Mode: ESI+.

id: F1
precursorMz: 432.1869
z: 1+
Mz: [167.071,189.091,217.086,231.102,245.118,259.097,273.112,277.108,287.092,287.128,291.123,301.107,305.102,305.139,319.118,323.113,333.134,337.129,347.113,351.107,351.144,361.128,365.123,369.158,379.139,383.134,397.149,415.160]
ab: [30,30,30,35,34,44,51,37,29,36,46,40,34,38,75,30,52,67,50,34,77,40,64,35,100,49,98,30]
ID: Likely formula C19H26O10 ([M+NH4]+, ion C19H30NO10+). Observed at 292 s.
Peak assignments: 167.071: C9H11O3+ | 189.091: C12H13O2+ | 217.086: C13H13O3+ | 231.102: C14H15O3+ | 273.112: C16H17O4+ | 287.092: C16H15O5+ | 287.128: C17H19O4+ | 291.123: C16H19O5+ | 301.107: C17H17O5+ | 305.102: C16H17O6+ | 305.139: C17H21O5+ | 319.118: C17H19O6+ | 323.113: C16H19O7+ | 333.134: C18H21O6+ (CH9NO4 lost) | 337.129: C17H21O7+ (C2H9NO3 lost) | 347.113: C18H19O7+ (CH11NO3 lost) | 351.107: C17H19O8+ (C2H11NO2 lost) | 351.144: C18H23O7+ (CH7NO3 lost) | 361.128: C19H21O7+ (H9NO3 lost) | 365.123: C18H21O8+ (CH9NO2 lost) | 379.139: C19H23O8+ (2 H2O + NH3 lost) | 383.134: C18H23O9+ (CH7NO lost) | 397.149: C19H25O9+ (H2O + NH3 lost) | 415.160: C19H27O10+ (NH3 lost)

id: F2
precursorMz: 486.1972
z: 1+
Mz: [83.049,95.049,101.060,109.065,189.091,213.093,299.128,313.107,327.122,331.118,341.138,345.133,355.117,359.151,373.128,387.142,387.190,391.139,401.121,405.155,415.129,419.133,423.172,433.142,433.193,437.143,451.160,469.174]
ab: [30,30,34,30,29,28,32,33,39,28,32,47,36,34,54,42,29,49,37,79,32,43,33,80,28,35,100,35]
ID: The ion is C22H32NO11+. Observed at 292 s.
Peak assignments: 83.049: C5H7O+ | 95.049: C6H7O+ | 101.060: C5H9O2+ | 109.065: C7H9O+ | 189.091: C12H13O2+ | 327.122: C19H19O5+ | 341.138: C20H21O5+ | 345.133: C19H21O6+ | 355.117: C20H19O6+ | 373.128: C20H21O7+ | 387.190: C18H29NO8+• | 391.139: C20H23O8+ (C2H9NO3 lost) | 405.155: C21H25O8+ (CH7NO3 lost) | 419.133: C21H23O9+ (CH9NO2 lost) | 433.193: C19H31NO10+• | 437.143: C21H25O10+ (CH7NO lost) | 451.160: C22H27O10+ (H2O + NH3 lost)

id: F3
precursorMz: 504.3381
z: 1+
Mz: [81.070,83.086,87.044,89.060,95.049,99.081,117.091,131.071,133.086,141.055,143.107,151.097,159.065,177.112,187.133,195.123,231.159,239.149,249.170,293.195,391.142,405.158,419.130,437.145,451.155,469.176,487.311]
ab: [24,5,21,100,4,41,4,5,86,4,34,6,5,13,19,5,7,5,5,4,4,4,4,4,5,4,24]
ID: Likely formula C22H46O11 ([M+NH4]+, ion C22H50NO11+). Likely class: Organooxygen compounds. Observed at 298 s.
Peak assignments: 81.070: C6H9+ | 83.086: C6H11+ | 87.044: C4H7O2+ | 89.060: C4H9O2+ | 95.049: C6H7O+ | 99.081: C6H11O+ | 117.091: C6H13O2+ | 131.071: C6H11O3+ | 133.086: C6H13O3+ | 141.055: C7H9O3+ | 143.107: C8H15O2+ | 151.097: C6H15O4+ | 159.065: C7H11O4+ | 177.112: C8H17O4+ | 187.133: C10H19O3+ | 195.123: C8H19O5+ | 231.159: C12H23O4+ | 239.149: C10H23O6+ | 249.170: C12H25O5+ | 487.311: C22H47O11+ (NH3 lost)

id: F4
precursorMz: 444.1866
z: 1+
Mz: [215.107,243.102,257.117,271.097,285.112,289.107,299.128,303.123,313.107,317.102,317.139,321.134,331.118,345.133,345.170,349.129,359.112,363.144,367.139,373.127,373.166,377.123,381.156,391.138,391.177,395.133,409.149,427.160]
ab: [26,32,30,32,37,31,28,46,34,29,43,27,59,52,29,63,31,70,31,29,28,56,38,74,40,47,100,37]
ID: Likely formula C20H26O10 ([M+NH4]+, ion C20H30NO10+). Observed at 299 s.
Peak assignments: 215.107: C14H15O2+ | 243.102: C15H15O3+ | 285.112: C17H17O4+ | 299.128: C18H19O4+ | 303.123: C17H19O5+ | 313.107: C18H17O5+ | 317.102: C17H17O6+ | 317.139: C18H21O5+ | 321.134: C17H21O6+ | 331.118: C18H19O6+ | 345.133: C19H21O6+ (CH9NO4 lost) | 349.129: C18H21O7+ (C2H9NO3 lost) | 359.112: C19H19O7+ (CH11NO3 lost) | 363.144: C19H23O7+ (CH7NO3 lost) | 367.139: C18H23O8+ (C2H7NO2 lost) | 373.127: C20H21O7+ (H9NO3 lost) | 377.123: C19H21O8+ (CH9NO2 lost) | 391.138: C20H23O8+ (2 H2O + NH3 lost) | 395.133: C19H23O9+ (CH7NO lost) | 409.149: C20H25O9+ (H2O + NH3 lost) | 427.160: C20H27O10+ (NH3 lost)

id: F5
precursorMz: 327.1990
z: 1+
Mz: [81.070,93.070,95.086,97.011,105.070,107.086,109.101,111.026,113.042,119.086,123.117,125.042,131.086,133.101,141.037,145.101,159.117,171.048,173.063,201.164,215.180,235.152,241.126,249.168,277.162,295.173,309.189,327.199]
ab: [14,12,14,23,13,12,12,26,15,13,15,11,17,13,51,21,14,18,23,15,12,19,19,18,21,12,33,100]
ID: The ion is C18H31O3S+. Observed at 299 s.
Peak assignments: 81.070: C6H9+ | 93.070: C7H9+ | 95.086: C7H11+ | 97.011: C5H5S+ | 105.070: C8H9+ | 107.086: C8H11+ | 109.101: C8H13+ | 111.026: C6H7S+ | 113.042: C6H9S+ | 119.086: C9H11+ | 123.117: C9H15+ | 125.042: C7H9S+ | 131.086: C10H11+ | 133.101: C10H13+ | 141.037: C7H9OS+ | 145.101: C11H13+ | 159.117: C12H15+ | 171.048: C8H11O2S+ | 173.063: C8H13O2S+ | 201.164: C15H21+ | 215.180: C16H23+ | 235.152: C15H23S+ (C3H8O3 lost) | 241.126: C13H21O2S+ (C5H10O lost) | 249.168: C16H25S+ (C2H6O3 lost) | 277.162: C17H25OS+ (CH6O2 lost) | 295.173: C17H27O2S+ (CH4O lost) | 309.189: C18H29O2S+ (H2O lost) | 327.199: C18H31O3S+ (precursor)

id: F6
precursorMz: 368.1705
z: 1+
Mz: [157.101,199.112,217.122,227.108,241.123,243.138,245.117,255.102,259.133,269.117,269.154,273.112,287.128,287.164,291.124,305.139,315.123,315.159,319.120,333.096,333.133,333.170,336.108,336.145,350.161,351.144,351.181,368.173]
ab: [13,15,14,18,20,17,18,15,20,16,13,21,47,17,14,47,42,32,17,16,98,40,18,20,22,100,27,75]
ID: The ion is C18H26NO7+. Observed at 301 s.
Peak assignments: 157.101: C12H13+ | 199.112: C14H15O+ | 217.122: C14H17O2+ | 227.108: C15H15O2+ | 241.123: C16H17O2+ | 243.138: C16H19O2+ | 245.117: C15H17O3+ | 255.102: C16H15O3+ | 259.133: C16H19O3+ | 269.117: C17H17O3+ (CH9NO4 lost) | 273.112: C16H17O4+ (C2H9NO3 lost) | 287.128: C17H19O4+ (CH7NO3 lost) | 291.124: C16H19O5+ (C2H7NO2 lost) | 305.139: C17H21O5+ (CH5NO2 lost) | 315.123: C18H19O5+ (2 H2O + NH3 lost) | 333.133: C18H21O6+ (H2O + NH3 lost) | 336.145: C17H22NO6+ (CH4O lost) | 351.144: C18H23O7+ (NH3 lost) | 368.173: C18H26NO7+ (precursor)

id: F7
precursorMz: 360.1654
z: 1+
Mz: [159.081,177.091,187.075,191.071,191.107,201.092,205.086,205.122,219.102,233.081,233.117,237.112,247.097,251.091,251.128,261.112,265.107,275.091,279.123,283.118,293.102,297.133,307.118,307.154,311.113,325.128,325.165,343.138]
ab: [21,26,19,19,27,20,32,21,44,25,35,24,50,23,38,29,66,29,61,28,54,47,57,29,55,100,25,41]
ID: Likely formula C16H22O8 ([M+NH4]+, ion C16H26NO8+). Observed at 301 s.
Peak assignments: 159.081: C11H11O+ | 177.091: C11H13O2+ | 187.075: C12H11O2+ | 191.071: C11H11O3+ | 191.107: C12H15O2+ | 201.092: C13H13O2+ | 205.122: C13H17O2+ | 219.102: C13H15O3+ | 233.081: C13H13O4+ | 233.117: C14H17O3+ | 237.112: C13H17O4+ | 247.097: C14H15O4+ | 251.091: C13H15O5+ | 251.128: C14H19O4+ | 261.112: C15H17O4+ (CH9NO4 lost) | 265.107: C14H17O5+ (C2H9NO3 lost) | 275.091: C15H15O5+ (CH11NO3 lost) | 279.123: C15H19O5+ (CH7NO3 lost) | 283.118: C14H19O6+ (C2H7NO2 lost) | 293.102: C15H17O6+ (CH9NO2 lost) | 297.133: C15H21O6+ (CH5NO2 lost) | 307.118: C16H19O6+ (2 H2O + NH3 lost) | 311.113: C15H19O7+ (CH7NO lost) | 325.128: C16H21O7+ (H2O + NH3 lost)

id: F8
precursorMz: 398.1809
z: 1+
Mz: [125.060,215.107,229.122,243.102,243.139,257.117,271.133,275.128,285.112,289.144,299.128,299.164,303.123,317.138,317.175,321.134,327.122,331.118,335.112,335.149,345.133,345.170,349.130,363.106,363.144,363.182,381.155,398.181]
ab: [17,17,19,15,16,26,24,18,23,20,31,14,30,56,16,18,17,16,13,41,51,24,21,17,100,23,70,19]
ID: Likely formula C19H24O8 ([M+NH4]+, ion C19H28NO8+). Observed at 301 s.
Peak assignments: 125.060: C7H9O2+ | 215.107: C14H15O2+ | 229.122: C15H17O2+ | 243.139: C16H19O2+ | 257.117: C16H17O3+ | 271.133: C17H19O3+ | 275.128: C16H19O4+ | 285.112: C17H17O4+ | 289.144: C17H21O4+ | 299.128: C18H19O4+ (CH9NO4 lost) | 303.123: C17H19O5+ (C2H9NO3 lost) | 317.138: C18H21O5+ (CH7NO3 lost) | 321.134: C17H21O6+ (C2H7NO2 lost) | 327.122: C19H19O5+ (H9NO3 lost) | 331.118: C18H19O6+ (CH9NO2 lost) | 335.112: C17H19O7+ (C2H9NO lost) | 335.149: C18H23O6+ (CH5NO2 lost) | 345.133: C19H21O6+ (2 H2O + NH3 lost) | 363.144: C19H23O7+ (H2O + NH3 lost) | 381.155: C19H25O8+ (NH3 lost) | 398.181: C19H28NO8+ (precursor)

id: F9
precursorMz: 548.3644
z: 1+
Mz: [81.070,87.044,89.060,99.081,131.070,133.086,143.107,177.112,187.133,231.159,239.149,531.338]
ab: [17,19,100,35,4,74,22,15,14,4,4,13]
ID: Likely formula C24H50O12 ([M+NH4]+, ion C24H54NO12+). Likely class: Organooxygen compounds. Observed at 307 s.
Peak assignments: 81.070: C6H9+ | 87.044: C4H7O2+ | 89.060: C4H9O2+ | 99.081: C6H11O+ | 131.070: C6H11O3+ | 133.086: C6H13O3+ | 143.107: C8H15O2+ | 177.112: C8H17O4+ | 187.133: C10H19O3+ | 231.159: C12H23O4+ | 239.149: C10H23O6+ | 531.338: C24H51O12+ (NH3 lost)

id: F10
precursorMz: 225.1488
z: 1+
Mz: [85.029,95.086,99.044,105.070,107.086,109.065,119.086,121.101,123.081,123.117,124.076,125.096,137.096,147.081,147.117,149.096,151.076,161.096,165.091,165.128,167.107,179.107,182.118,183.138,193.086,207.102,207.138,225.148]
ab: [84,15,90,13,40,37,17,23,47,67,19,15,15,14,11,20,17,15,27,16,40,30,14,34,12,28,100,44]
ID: The ion is C13H21O3+. Observed at 307 s.
Peak assignments: 85.029: C4H5O2+ | 95.086: C7H11+ | 99.044: C5H7O2+ | 105.070: C8H9+ | 107.086: C8H11+ | 109.065: C7H9O+ | 119.086: C9H11+ | 121.101: C9H13+ | 123.081: C8H11O+ | 123.117: C9H15+ | 125.096: C8H13O+ | 137.096: C9H13O+ (C4H8O2 lost) | 147.081: C10H11O+ (C3H10O2 lost) | 147.117: C11H15+ (C2H6O3 lost) | 149.096: C10H13O+ (C3H8O2 lost) | 151.076: C9H11O2+ (C4H10O lost) | 161.096: C11H13O+ (C2H8O2 lost) | 165.091: C10H13O2+ (C3H8O lost) | 165.128: C11H17O+ (C2H4O2 lost) | 167.107: C10H15O2+ (C3H6O lost) | 179.107: C11H15O2+ (C2H6O lost) | 183.138: C11H19O2+ (C2H2O lost) | 207.138: C13H19O2+ (H2O lost) | 225.148: C13H21O3+ (precursor)

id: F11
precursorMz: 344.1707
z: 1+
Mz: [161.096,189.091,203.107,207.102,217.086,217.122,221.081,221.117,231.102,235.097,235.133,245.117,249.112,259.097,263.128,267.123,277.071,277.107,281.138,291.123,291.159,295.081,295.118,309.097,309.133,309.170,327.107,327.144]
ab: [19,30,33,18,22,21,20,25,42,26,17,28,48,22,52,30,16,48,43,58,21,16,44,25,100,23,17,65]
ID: Likely formula C16H22O7 ([M+NH4]+, ion C16H26NO7+). Observed at 309 s.
Peak assignments: 161.096: C11H13O+ | 189.091: C12H13O2+ | 203.107: C13H15O2+ | 207.102: C12H15O3+ | 217.086: C13H13O3+ | 217.122: C14H17O2+ | 221.117: C13H17O3+ | 231.102: C14H15O3+ | 235.097: C13H15O4+ | 235.133: C14H19O3+ | 245.117: C15H17O3+ (CH9NO4 lost) | 249.112: C14H17O4+ (C2H9NO3 lost) | 259.097: C15H15O4+ (CH11NO3 lost) | 263.128: C15H19O4+ (CH7NO3 lost) | 267.123: C14H19O5+ (C2H7NO2 lost) | 277.107: C15H17O5+ (CH9NO2 lost) | 281.138: C15H21O5+ (CH5NO2 lost) | 291.123: C16H19O5+ (2 H2O + NH3 lost) | 295.118: C15H19O6+ (CH7NO lost) | 309.133: C16H21O6+ (H2O + NH3 lost) | 327.144: C16H23O7+ (NH3 lost)

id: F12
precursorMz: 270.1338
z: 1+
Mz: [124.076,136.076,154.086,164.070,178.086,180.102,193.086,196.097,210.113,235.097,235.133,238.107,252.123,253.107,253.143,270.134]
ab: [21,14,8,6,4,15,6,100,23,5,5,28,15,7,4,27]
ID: The ion is C13H20NO5+. Observed at 311 s.
Peak assignments: 124.076: C7H10NO+ | 136.076: C8H10NO+ | 154.086: C8H12NO2+ | 164.070: C9H10NO2+ | 178.086: C10H12NO2+ (C3H8O3 lost) | 180.102: C10H14NO2+ (C3H6O3 lost) | 193.086: C11H13O3+ (C2H7NO2 lost) | 196.097: C10H14NO3+ (C3H6O2 lost) | 210.113: C11H16NO3+ (C2H4O2 lost) | 235.097: C13H15O4+ (H2O + NH3 lost) | 238.107: C12H16NO4+ (CH4O lost) | 252.123: C13H18NO4+ (H2O lost) | 253.107: C13H17O5+ (NH3 lost) | 270.134: C13H20NO5+ (precursor)

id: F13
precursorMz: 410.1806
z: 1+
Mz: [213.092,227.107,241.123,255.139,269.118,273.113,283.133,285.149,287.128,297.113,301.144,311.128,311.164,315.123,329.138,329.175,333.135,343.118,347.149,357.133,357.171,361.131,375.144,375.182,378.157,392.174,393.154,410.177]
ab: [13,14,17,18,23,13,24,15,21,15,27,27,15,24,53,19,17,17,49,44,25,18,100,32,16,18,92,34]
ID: Likely formula C20H24O8 ([M+NH4]+, ion C20H28NO8+). Observed at 312 s.
Peak assignments: 213.092: C14H13O2+ | 227.107: C15H15O2+ | 241.123: C16H17O2+ | 255.139: C17H19O2+ | 269.118: C17H17O3+ | 273.113: C16H17O4+ | 283.133: C18H19O3+ | 285.149: C18H21O3+ | 287.128: C17H19O4+ | 297.113: C18H17O4+ | 301.144: C18H21O4+ | 311.128: C19H19O4+ (CH9NO4 lost) | 315.123: C18H19O5+ (C2H9NO3 lost) | 329.138: C19H21O5+ (CH7NO3 lost) | 343.118: C19H19O6+ (CH9NO2 lost) | 347.149: C19H23O6+ (CH5NO2 lost) | 357.133: C20H21O6+ (2 H2O + NH3 lost) | 375.144: C20H23O7+ (H2O + NH3 lost) | 393.154: C20H25O8+ (NH3 lost) | 410.177: C20H28NO8+ (precursor)

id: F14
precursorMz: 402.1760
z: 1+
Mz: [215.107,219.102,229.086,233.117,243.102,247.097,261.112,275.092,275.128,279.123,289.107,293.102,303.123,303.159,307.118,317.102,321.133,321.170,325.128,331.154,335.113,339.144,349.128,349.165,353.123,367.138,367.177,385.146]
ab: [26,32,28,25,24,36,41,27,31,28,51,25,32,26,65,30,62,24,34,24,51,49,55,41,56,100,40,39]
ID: Likely formula C18H24O9 ([M+NH4]+, ion C18H28NO9+). Observed at 313 s.
Peak assignments: 215.107: C14H15O2+ | 219.102: C13H15O3+ | 233.117: C14H17O3+ | 243.102: C15H15O3+ | 261.112: C15H17O4+ | 275.092: C15H15O5+ | 275.128: C16H19O4+ | 279.123: C15H19O5+ | 289.107: C16H17O5+ | 293.102: C15H17O6+ | 303.123: C17H19O5+ (CH9NO4 lost) | 307.118: C16H19O6+ (C2H9NO3 lost) | 317.102: C17H17O6+ (CH11NO3 lost) | 321.133: C17H21O6+ (CH7NO3 lost) | 325.128: C16H21O7+ (C2H7NO2 lost) | 335.113: C17H19O7+ (CH9NO2 lost) | 339.144: C17H23O7+ (CH5NO2 lost) | 349.128: C18H21O7+ (2 H2O + NH3 lost) | 353.123: C17H21O8+ (CH7NO lost) | 367.138: C18H23O8+ (H2O + NH3 lost)

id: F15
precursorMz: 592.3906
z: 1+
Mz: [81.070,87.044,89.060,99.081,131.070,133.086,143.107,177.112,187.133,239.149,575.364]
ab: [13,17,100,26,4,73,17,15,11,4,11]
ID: Likely formula C26H54O13 ([M+NH4]+, ion C26H58NO13+). Likely class: Organooxygen compounds. Observed at 314 s.
Peak assignments: 81.070: C6H9+ | 87.044: C4H7O2+ | 89.060: C4H9O2+ | 99.081: C6H11O+ | 131.070: C6H11O3+ | 133.086: C6H13O3+ | 143.107: C8H15O2+ | 177.112: C8H17O4+ | 187.133: C10H19O3+ | 239.149: C10H23O6+ | 575.364: C26H55O13+ (NH3 lost)

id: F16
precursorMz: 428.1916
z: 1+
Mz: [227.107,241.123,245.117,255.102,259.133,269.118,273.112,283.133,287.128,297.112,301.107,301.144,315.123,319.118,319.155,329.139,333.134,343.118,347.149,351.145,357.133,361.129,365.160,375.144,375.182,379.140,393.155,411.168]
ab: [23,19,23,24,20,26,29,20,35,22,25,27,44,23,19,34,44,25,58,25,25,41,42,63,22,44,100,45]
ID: Likely formula C20H26O9 ([M+NH4]+, ion C20H30NO9+). Observed at 315 s.
Peak assignments: 227.107: C15H15O2+ | 245.117: C15H17O3+ | 259.133: C16H19O3+ | 269.118: C17H17O3+ | 283.133: C18H19O3+ | 287.128: C17H19O4+ | 297.112: C18H17O4+ | 301.107: C17H17O5+ | 301.144: C18H21O4+ | 315.123: C18H19O5+ | 319.118: C17H19O6+ | 319.155: C18H23O5+ | 329.139: C19H21O5+ (CH9NO4 lost) | 333.134: C18H21O6+ (C2H9NO3 lost) | 343.118: C19H19O6+ (CH11NO3 lost) | 347.149: C19H23O6+ (CH7NO3 lost) | 351.145: C18H23O7+ (C2H7NO2 lost) | 357.133: C20H21O6+ (H9NO3 lost) | 361.129: C19H21O7+ (CH9NO2 lost) | 365.160: C19H25O7+ (CH5NO2 lost) | 375.144: C20H23O7+ (2 H2O + NH3 lost) | 393.155: C20H25O8+ (H2O + NH3 lost)

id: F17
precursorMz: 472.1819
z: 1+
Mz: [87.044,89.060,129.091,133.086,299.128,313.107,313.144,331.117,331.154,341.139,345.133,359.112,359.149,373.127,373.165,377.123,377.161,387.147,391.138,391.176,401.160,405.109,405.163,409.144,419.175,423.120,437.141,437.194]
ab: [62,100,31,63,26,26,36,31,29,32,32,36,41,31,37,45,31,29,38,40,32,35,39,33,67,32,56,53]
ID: The ion is C21H30NO11+. Observed at 315 s.
Peak assignments: 87.044: C4H7O2+ | 89.060: C4H9O2+ | 129.091: C7H13O2+ | 133.086: C6H13O3+ | 299.128: C18H19O4+ | 313.107: C18H17O5+ | 313.144: C19H21O4+ | 331.117: C18H19O6+ | 331.154: C19H23O5+ | 341.139: C20H21O5+ | 345.133: C19H21O6+ | 359.112: C19H19O7+ | 359.149: C20H23O6+ | 373.127: C20H21O7+ (CH9NO4 lost) | 377.123: C19H21O8+ (C2H9NO3 lost) | 405.163: C17H27NO10+•

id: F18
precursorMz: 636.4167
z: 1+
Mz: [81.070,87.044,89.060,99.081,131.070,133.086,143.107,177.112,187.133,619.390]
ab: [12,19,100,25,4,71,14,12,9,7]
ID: Likely formula C28H58O14 ([M+NH4]+, ion C28H62NO14+). Observed at 321 s.
Peak assignments: 81.070: C6H9+ | 87.044: C4H7O2+ | 89.060: C4H9O2+ | 99.081: C6H11O+ | 131.070: C6H11O3+ | 133.086: C6H13O3+ | 143.107: C8H15O2+ | 177.112: C8H17O4+ | 187.133: C10H19O3+ | 619.390: C28H59O14+ (NH3 lost)

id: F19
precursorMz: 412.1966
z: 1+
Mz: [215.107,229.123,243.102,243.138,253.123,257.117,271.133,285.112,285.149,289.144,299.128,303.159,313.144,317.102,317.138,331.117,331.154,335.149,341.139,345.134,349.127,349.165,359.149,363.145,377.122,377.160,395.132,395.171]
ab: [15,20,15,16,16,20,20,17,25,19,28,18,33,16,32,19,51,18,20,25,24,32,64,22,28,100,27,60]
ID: Likely formula C20H26O8 ([M+NH4]+, ion C20H30NO8+). Observed at 321 s.
Peak assignments: 215.107: C14H15O2+ | 229.123: C15H17O2+ | 243.138: C16H19O2+ | 253.123: C17H17O2+ | 271.133: C17H19O3+ | 285.112: C17H17O4+ | 285.149: C18H21O3+ | 289.144: C17H21O4+ | 299.128: C18H19O4+ | 303.159: C18H23O4+ | 313.144: C19H21O4+ (CH9NO4 lost) | 317.102: C17H17O6+ (C3H13NO2 lost) | 317.138: C18H21O5+ (C2H9NO3 lost) | 331.117: C18H19O6+ (C2H11NO2 lost) | 331.154: C19H23O5+ (CH7NO3 lost) | 335.149: C18H23O6+ (C2H7NO2 lost) | 341.139: C20H21O5+ (H9NO3 lost) | 345.134: C19H21O6+ (CH9NO2 lost) | 349.127: C18H21O7+ (C2H9NO lost) | 349.165: C19H25O6+ (CH5NO2 lost) | 359.149: C20H23O6+ (2 H2O + NH3 lost) | 363.145: C19H23O7+ (CH7NO lost) | 377.160: C20H25O7+ (H2O + NH3 lost) | 395.171: C20H27O8+ (NH3 lost)

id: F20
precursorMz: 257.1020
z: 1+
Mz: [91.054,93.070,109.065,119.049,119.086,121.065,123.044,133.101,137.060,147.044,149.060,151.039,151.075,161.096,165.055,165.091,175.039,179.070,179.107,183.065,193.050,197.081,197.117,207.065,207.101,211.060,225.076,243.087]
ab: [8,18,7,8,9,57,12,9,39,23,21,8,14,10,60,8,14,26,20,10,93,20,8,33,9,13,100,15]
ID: Likely formula C12H16O6 ([M+H]+, ion C12H17O6+). Observed at 323 s.
Peak assignments: 91.054: C7H7+ | 93.070: C7H9+ | 109.065: C7H9O+ | 119.049: C8H7O+ | 119.086: C9H11+ | 121.065: C8H9O+ | 123.044: C7H7O2+ | 133.101: C10H13+ | 137.060: C8H9O2+ | 147.044: C9H7O2+ | 149.060: C9H9O2+ | 151.039: C8H7O3+ | 151.075: C9H11O2+ | 161.096: C11H13O+ (CH4O5 lost) | 165.055: C9H9O3+ (C3H8O3 lost) | 165.091: C10H13O2+ (C2H4O4 lost) | 175.039: C10H7O3+ (C2H10O3 lost) | 179.070: C10H11O3+ (C2H6O3 lost) | 179.107: C11H15O2+ (CH2O4 lost) | 183.065: C9H11O4+ (C3H6O2 lost) | 193.050: C10H9O4+ (C2H8O2 lost) | 197.081: C10H13O4+ (C2H4O2 lost) | 207.065: C11H11O4+ (CH6O2 lost) | 211.060: C10H11O5+ (C2H6O lost) | 225.076: C11H13O5+ (CH4O lost) | 243.087: C11H15O6+ (CH2 lost)

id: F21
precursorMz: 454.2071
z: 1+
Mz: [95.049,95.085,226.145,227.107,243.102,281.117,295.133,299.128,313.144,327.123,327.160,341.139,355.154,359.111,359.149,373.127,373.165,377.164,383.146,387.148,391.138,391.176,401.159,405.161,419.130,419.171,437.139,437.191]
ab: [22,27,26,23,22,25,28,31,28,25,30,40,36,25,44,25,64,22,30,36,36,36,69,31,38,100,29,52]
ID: The ion is C22H32NO9+. Likely class: Prenol lipids. Observed at 328 s.
Peak assignments: 95.049: C6H7O+ | 95.085: C7H11+ | 226.145: C12H20NO3+ | 227.107: C15H15O2+ | 243.102: C15H15O3+ | 295.133: C19H19O3+ | 313.144: C19H21O4+ | 327.123: C19H19O5+ | 327.160: C20H23O4+ | 341.139: C20H21O5+ | 355.154: C21H23O5+ (CH9NO4 lost) | 359.149: C20H23O6+ (C2H9NO3 lost) | 373.165: C21H25O6+ (CH7NO3 lost) | 391.176: C21H27O7+ (CH5NO2 lost) | 401.159: C22H25O7+ (2 H2O + NH3 lost) | 419.171: C22H27O8+ (H2O + NH3 lost)

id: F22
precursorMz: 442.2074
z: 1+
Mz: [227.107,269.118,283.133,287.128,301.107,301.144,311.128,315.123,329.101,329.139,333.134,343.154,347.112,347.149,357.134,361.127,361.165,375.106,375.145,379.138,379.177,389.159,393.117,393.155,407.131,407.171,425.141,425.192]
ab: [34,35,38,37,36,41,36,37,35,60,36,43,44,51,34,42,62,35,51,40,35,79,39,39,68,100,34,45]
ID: The ion is C21H32NO9+. Observed at 328 s.
Peak assignments: 227.107: C15H15O2+ | 283.133: C18H19O3+ | 301.144: C18H21O4+ | 311.128: C19H19O4+ | 315.123: C18H19O5+ | 329.101: C18H17O6+ | 329.139: C19H21O5+ | 333.134: C18H21O6+ | 343.154: C20H23O5+ (CH9NO4 lost) | 347.112: C18H19O7+ (C3H13NO2 lost) | 347.149: C19H23O6+ (C2H9NO3 lost) | 357.134: C20H21O6+ (CH11NO3 lost) | 361.165: C20H25O6+ (CH7NO3 lost) | 375.145: C20H23O7+ (CH9NO2 lost) | 379.138: C19H23O8+ (C2H9NO lost) | 389.159: C21H25O7+ (2 H2O + NH3 lost) | 393.155: C20H25O8+ (CH7NO lost) | 407.171: C21H27O8+ (H2O + NH3 lost)

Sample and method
Source given for the study: Ocean Environmental Samples
MS platform: Q Exactive
Method: Q Exactive
Study: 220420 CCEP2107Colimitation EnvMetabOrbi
Tags: Ocean
MassIVE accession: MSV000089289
